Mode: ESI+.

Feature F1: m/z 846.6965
Tall (over 25%) | 184.073 [C5H15NO4P+]
Medium (5 to 25%) | 492.374	642.046
Short (up to 5%) | 82.972	88.102
Result: [M+H]+ of PC 40:0, C48H96NO8P (rule-based lipid annotation). Only the total of carbons and double bonds is known.

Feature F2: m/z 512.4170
Tall (over 25%) | 89.060 [C4H9O2+]	133.086 [C6H13O3+]	177.112 [C8H17O4+]	327.202 [C14H31O8+ (loss of C12H27N)]
Medium (5 to 25%) | 59.061	174.031	256.265	283.262	396.793	409.303	454.507
Result: C26H58NO8+; most likely C26H54O8 as [M+NH4]+. No structure assigned. Likely class: Organooxygen compounds. (p = 0.94).
Ranked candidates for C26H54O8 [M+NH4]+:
  0.30 Dodecylheptaglycol, CCCCCCCCCCCCOCCOCCOCCOCCOCCOCCOCCO
  0.05 CCCCCCCCCCC(C)OCCOCCOCCOCCOCCOCCOCCO (in silico)
  0.65 none of these

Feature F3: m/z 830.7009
Tall (over 25%) | 184.073 [C5H15NO4P+]
Result: Level 3: PC O-40:1 | C48H96NO7P | [M+H]+. Sum composition; the individual chains are not resolved.

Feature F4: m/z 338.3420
Tall (over 25%) | 97.101 [C7H13+]	303.304 [C22H39+ (loss of H2O + NH3)]	321.315 [C22H41O+ (loss of NH3)]	338.342 [C22H44NO+ precursor]
Medium (5 to 25%) | 57.070 [C4H9+]	69.070 [C5H9+]	71.086 [C5H11+]	81.070 [C6H9+]	83.086 [C6H11+]	85.101 [C6H13+]	95.086 [C7H11+]	109.101 [C8H13+]	111.080 [C7H11O+]	111.117 [C8H15+]	114.091 [C6H12NO+]	123.117 [C9H15+]	125.133 [C9H17+]	135.116 [C10H15+]	142.123 [C8H16NO+ (loss of C14H28)]	149.132 [C11H17+ (loss of C11H27NO)]	163.148 [C12H19+ (loss of C10H25NO)]	170.154 [C10H20NO+ (loss of C12H24)]
Result: C22H43NO, seen as [M+H]+: FA 22:1 amide. Belongs to fatty acid amide.

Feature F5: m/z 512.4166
Tall (over 25%) | 89.060 [C4H9O2+]	133.086 [C6H13O3+]	177.113 [C8H17O4+]	327.202 [C14H31O8+ (loss of C12H27N)]
Medium (5 to 25%) | 55.989	115.957	256.264 [C16H34NO+]	283.263	307.879	318.979	348.668	399.089	464.026
Result: C26H58NO8+; most likely C26H54O8 as [M+NH4]+. No structure assigned. Likely class: Organooxygen compounds. (p = 0.94).
Ranked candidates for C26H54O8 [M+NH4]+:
  0.30 Dodecylheptaglycol, CCCCCCCCCCCCOCCOCCOCCOCCOCCOCCOCCO
  0.05 CCCCCCCCCCC(C)OCCOCCOCCOCCOCCOCCOCCO (in silico)
  0.65 none of these

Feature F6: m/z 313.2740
Tall (over 25%) | 313.274 [C19H37O3+ precursor]
Medium (5 to 25%) | 57.070 [C4H9+]	71.086 [C5H11+]	81.070 [C6H9+]	83.086 [C6H11+]	85.101 [C6H13+]	109.101 [C8H13+]	257.247 [C16H33O2+ (loss of C3H4O)]
Short (up to 5%) | 56.015	57.034 [C3H5O+]	69.070 [C5H9+]	95.086 [C7H11+]	154.151
Result: The ion is C19H37O3+. Likely class: Glycerolipids. (p = 1.00).

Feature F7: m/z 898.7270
Tall (over 25%) | 184.073 [C5H15NO4P+]
Result: Lipid: PC 44:2 (C52H100NO8P, [M+H]+). Only the total of carbons and double bonds is known.

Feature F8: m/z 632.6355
Tall (over 25%) | 264.268 [C18H34N+]
Medium (5 to 25%) | 59.050 [C3H7O+]	252.269 [C17H34N+]	282.279 [C18H36NO+]
Short (up to 5%) | 71.963	95.880	411.025
Result: Cer 18:1;O2/24:0, C42H83NO3, [M+H-H2O]+; ceramide by its class-specific fragments.

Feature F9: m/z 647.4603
Tall (over 25%) | 647.459 [C42H64O3P+ precursor]
Medium (5 to 25%) | 441.290
Short (up to 5%) | 57.070 [C4H9+]	223.980	347.178 [C20H28O3P+]	366.851	409.785	591.398 [C38H56O3P+ (loss of C4H8)]
Result: C42H64O3P+; most likely C42H63O3P as [M+H]+. No structure assigned. Likely class: Benzene and substituted derivatives. (p = 0.93).
Ranked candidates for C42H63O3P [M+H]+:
  0.43 Irgafos 168, CC(C)(C)c1ccc(OP(Oc2ccc(C(C)(C)C)cc2C(C)(C)C)Oc2ccc(C(C)(C)C)cc2C(C)(C)C)c(C(C)(C)C)c1
  0.03 tris(3,5-ditert-butylphenyl) phosphite, CC(C)(C)c1cc(OP(Oc2cc(C(C)(C)C)cc(C(C)(C)C)c2)Oc2cc(C(C)(C)C)cc(C(C)(C)C)c2)cc(C(C)(C)C)c1
  0.54 none of these

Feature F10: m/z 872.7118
Tall (over 25%) | 184.073 [C5H15NO4P+]
Result: C50H99NO8P+; most likely C50H98NO8P as [M+H]+. No structure assigned. Likely class: Glycerophospholipids. (p = 0.90).

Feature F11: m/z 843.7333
Tall (over 25%) | 184.073 [C5H15NO4P+]
Result: [M+H]+ of SM 44:1;O2, C49H99N2O6P (rule-based lipid annotation). Only the total of carbons and double bonds is known.

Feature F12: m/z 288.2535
Tall (over 25%) | 88.076 [C4H10NO+]	106.086 [C4H12NO2+ (loss of C12H22O)]	227.200 [C14H27O2+ (loss of C2H7NO)]	288.254 [C16H34NO3+ precursor]
Result: [M+H]+ of Lauryl diethanolamide (C16H33NO3); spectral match. CCCCCCCCCCCC(=O)N(CCO)CCO Branching and double-bond position are not determined by this spectrum. Compound class: Lipids and lipid-like molecules > Fatty Acyls.

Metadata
Source: Homo sapiens
MS platform: Thermo Q Exactive Orbitrap
Run details: strain: 22Rv1; genotype: wild type control; extract: butanol-methanol 1:1; material: prostate cancer cells; chromatography: Reversed phase; Acquity CSH C18 (100 x 2.1mm, 1.7um); condition: 22rv1_CTL
Project: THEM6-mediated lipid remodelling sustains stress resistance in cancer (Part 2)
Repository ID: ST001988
